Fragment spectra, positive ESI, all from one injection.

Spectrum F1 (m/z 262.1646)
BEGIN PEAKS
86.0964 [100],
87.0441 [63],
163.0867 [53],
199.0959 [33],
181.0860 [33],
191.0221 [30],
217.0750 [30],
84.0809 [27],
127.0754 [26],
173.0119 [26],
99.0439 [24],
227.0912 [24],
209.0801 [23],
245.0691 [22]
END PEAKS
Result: Composition C12H24NO5+; not identified further. RT 0.8 min.
Fragment ions: 87.0441 = C4H7O2+; 99.0439 = C5H7O2+; 127.0754 = C7H11O2+; 181.0860 = C10H13O3+ (C2H11NO2 lost); 199.0959 = C10H15O4+ (C2H9NO lost)

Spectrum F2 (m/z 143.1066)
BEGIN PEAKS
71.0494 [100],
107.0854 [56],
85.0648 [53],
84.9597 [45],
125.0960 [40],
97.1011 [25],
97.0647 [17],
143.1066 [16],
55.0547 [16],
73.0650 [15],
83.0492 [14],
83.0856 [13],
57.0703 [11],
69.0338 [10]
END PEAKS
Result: C8H15O2+; most likely C8H14O2 as [M+H]+. No structure assigned. RT 0.7 min.
Fragment ions: 55.0547 = C4H7+ (C4H8O2 lost); 57.0703 = C4H9+ (C4H6O2 lost); 69.0338 = C4H5O+ (C4H10O lost); 71.0494 = C4H7O+ (C4H8O lost); 73.0650 = C4H9O+ (C4H6O lost); 83.0492 = C5H7O+ (C3H8O lost); 83.0856 = C6H11+ (C2H4O2 lost); 85.0648 = C5H9O+ (C3H6O lost); 97.0647 = C6H9O+ (C2H6O lost); 97.1011 = C7H13+ (CH2O2 lost); 107.0854 = C8H11+ (2 H2O lost); 125.0960 = C8H13O+ (H2O lost); 143.1066 = C8H15O2+ precursor

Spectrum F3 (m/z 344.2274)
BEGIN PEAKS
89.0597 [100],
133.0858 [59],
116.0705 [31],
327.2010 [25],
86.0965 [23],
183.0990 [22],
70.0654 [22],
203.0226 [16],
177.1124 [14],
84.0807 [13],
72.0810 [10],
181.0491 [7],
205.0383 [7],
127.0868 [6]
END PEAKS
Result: Composition C14H34NO8+; not identified further. Class: Organooxygen compounds. RT 0.8 min.
Fragment ions: 89.0597 = C4H9O2+; 133.0858 = C6H13O3+; 177.1124 = C8H17O4+; 327.2010 = C14H31O8+ (NH3 lost)

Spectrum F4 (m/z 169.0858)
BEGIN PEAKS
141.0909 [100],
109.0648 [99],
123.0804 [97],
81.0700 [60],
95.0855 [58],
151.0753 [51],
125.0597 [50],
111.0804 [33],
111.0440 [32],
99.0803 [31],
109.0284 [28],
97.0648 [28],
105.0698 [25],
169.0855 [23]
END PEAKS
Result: C9H13O3+; most likely C9H12O3 as [M+H]+. No structure assigned. RT 0.8 min.
Fragment ions: 81.0700 = C6H9+ (C3H4O3 lost); 95.0855 = C7H11+ (C2H2O3 lost); 97.0648 = C6H9O+ (C3H4O2 lost); 99.0803 = C6H11O+ (C3H2O2 lost); 105.0698 = C8H9+ (CH2O2 + H2O lost); 109.0284 = C6H5O2+ (C3H8O lost); 109.0648 = C7H9O+ (C2H4O2 lost); 111.0440 = C6H7O2+ (C3H6O lost); 111.0804 = C7H11O+ (C2H2O2 lost); 123.0804 = C8H11O+ (CH2O2 lost); 125.0597 = C7H9O2+ (C2H4O lost); 141.0909 = C8H13O2+ (CO lost); 151.0753 = C9H11O2+ (H2O lost); 169.0855 = C9H13O3+ precursor
Candidates for C9H12O3 [M+H]+, with the chance of each: 40% Epoxyoxophorone, CC1(C)CC(=O)C2OC2(C)C1=O; 60% other

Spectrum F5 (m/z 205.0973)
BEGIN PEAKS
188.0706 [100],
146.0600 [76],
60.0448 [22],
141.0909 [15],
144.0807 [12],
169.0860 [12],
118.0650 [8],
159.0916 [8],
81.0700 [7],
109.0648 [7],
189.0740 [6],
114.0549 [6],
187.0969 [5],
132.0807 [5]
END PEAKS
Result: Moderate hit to Tryptophan, NC(Cc1c[nH]c2ccccc12)C(=O)O; C11H12N2O2 as [M+H]+. The formula is firmer than the structure. The isomer O=C(O)CNCc1c[nH]c2ccccc12 fits about as well. RT 0.8 min.
Fragment ions: 118.0650 = C8H8N+ (C3H5NO2 lost); 132.0807 = C9H10N+ (C2H3NO2 lost); 144.0807 = C10H10N+ (CH3NO2 lost); 146.0600 = C9H8NO+ (C2H5NO lost); 159.0916 = C10H11N2+ (CH2O2 lost); 188.0706 = C11H10NO2+ (NH3 lost)

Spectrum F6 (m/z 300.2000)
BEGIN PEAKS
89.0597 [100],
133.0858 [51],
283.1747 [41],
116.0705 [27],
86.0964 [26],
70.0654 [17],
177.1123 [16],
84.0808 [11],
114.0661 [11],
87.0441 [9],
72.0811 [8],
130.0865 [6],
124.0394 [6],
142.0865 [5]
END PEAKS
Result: Composition C12H30NO7+; not identified further. Class: Organooxygen compounds. RT 0.8 min.
Fragment ions: 87.0441 = C4H7O2+; 89.0597 = C4H9O2+; 133.0858 = C6H13O3+; 283.1747 = C12H27O7+ (NH3 lost)

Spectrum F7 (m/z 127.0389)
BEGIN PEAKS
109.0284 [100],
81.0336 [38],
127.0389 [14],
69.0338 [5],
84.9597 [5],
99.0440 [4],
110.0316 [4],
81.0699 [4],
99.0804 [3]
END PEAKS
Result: Composition C6H7O3+; not identified further. Possibly formed in the source. RT 0.7 min.
Fragment ions: 69.0338 = C4H5O+ (C2H2O2 lost); 81.0336 = C5H5O+ (CH2O2 lost); 99.0440 = C5H7O2+ (CO lost); 109.0284 = C6H5O2+ (H2O lost); 127.0389 = C6H7O3+ precursor

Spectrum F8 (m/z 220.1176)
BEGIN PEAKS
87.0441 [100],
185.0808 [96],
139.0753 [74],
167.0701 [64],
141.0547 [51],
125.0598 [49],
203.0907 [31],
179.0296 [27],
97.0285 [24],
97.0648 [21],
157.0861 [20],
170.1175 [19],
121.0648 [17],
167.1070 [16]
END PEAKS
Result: Composition C9H18NO5+; not identified further. RT 0.8 min.
Fragment ions: 87.0441 = C4H7O2+; 97.0285 = C5H5O2+; 97.0648 = C6H9O+; 121.0648 = C8H9O+ (CH9NO4 lost); 125.0598 = C7H9O2+ (C2H9NO3 lost); 139.0753 = C8H11O2+ (CH7NO3 lost); 141.0547 = C7H9O3+ (C2H9NO2 lost); 157.0861 = C8H13O3+ (CH5NO2 lost); 167.0701 = C9H11O3+ (2 H2O + NH3 lost); 185.0808 = C9H13O4+ (H2O + NH3 lost); 203.0907 = C9H15O5+ (NH3 lost)

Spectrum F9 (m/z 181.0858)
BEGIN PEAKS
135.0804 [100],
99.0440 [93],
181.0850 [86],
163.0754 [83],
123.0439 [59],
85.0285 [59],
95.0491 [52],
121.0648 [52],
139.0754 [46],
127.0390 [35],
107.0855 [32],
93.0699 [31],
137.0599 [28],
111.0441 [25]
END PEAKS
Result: Level 4: C10H13O3+. RT 0.7 min.
Fragment ions: 85.0285 = C4H5O2+ (C6H8O lost); 93.0699 = C7H9+ (C3H4O3 lost); 95.0491 = C6H7O+ (C4H6O2 lost); 99.0440 = C5H7O2+ (C5H6O lost); 107.0855 = C8H11+ (C2H2O3 lost); 111.0441 = C6H7O2+ (C4H6O lost); 121.0648 = C8H9O+ (C2H4O2 lost); 123.0439 = C7H7O2+ (C3H6O lost); 127.0390 = C6H7O3+ (C4H6 lost); 135.0804 = C9H11O+ (CH2O2 lost); 137.0599 = C8H9O2+ (C2H4O lost); 139.0754 = C8H11O2+ (C2H2O lost); 163.0754 = C10H11O2+ (H2O lost); 181.0850 = C10H13O3+ precursor

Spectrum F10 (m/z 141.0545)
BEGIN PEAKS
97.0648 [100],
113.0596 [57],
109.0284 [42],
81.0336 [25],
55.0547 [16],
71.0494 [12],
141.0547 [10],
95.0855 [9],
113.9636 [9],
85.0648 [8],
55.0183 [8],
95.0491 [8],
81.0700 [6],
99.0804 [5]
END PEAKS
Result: Composition C7H9O3+; not identified further. Possibly formed in the source. RT 0.7 min.
Fragment ions: 55.0183 = C3H3O+ (C4H6O2 lost); 55.0547 = C4H7+ (C3H2O3 lost); 71.0494 = C4H7O+ (C3H2O2 lost); 81.0336 = C5H5O+ (C2H4O2 lost); 85.0648 = C5H9O+ (C2O2 lost); 95.0491 = C6H7O+ (CH2O2 lost); 97.0648 = C6H9O+ (CO2 lost); 109.0284 = C6H5O2+ (CH4O lost); 113.0596 = C6H9O2+ (CO lost); 141.0547 = C7H9O3+ precursor

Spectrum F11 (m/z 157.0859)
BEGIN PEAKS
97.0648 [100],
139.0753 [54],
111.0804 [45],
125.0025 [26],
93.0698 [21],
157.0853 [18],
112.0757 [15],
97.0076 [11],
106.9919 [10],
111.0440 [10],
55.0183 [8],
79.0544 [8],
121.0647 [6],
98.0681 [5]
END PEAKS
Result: Composition C8H13O3+; not identified further. RT 0.8 min.
Fragment ions: 55.0183 = C3H3O+; 79.0544 = C6H7+ (C2H6O3 lost); 93.0698 = C7H9+ (CH2O2 + H2O lost); 97.0648 = C6H9O+ (C2H4O2 lost); 111.0440 = C6H7O2+ (C2H6O lost); 111.0804 = C7H11O+ (CH2O2 lost); 121.0647 = C8H9O+ (2 H2O lost); 139.0753 = C8H11O2+ (H2O lost); 157.0853 = C8H13O3+ precursor

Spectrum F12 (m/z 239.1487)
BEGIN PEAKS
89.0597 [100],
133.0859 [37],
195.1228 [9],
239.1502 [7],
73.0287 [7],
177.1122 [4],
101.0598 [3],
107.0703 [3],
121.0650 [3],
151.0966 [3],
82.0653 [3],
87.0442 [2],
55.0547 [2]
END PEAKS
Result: Composition C10H23O6+; not identified further. Class: Organooxygen compounds. Possibly formed in the source. RT 0.8 min.
Fragment ions: 73.0287 = C3H5O2+; 89.0597 = C4H9O2+; 133.0859 = C6H13O3+; 195.1228 = C8H19O5+ (C2H4O lost); 239.1502 = C10H23O6+ precursor

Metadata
Source given for the study: environmental samples
MS platform: Q Exactive
Preparation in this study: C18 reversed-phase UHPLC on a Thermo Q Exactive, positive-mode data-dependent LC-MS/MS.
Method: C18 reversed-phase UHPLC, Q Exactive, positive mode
Dataset: EMP 500 Metabolomics
Keywords: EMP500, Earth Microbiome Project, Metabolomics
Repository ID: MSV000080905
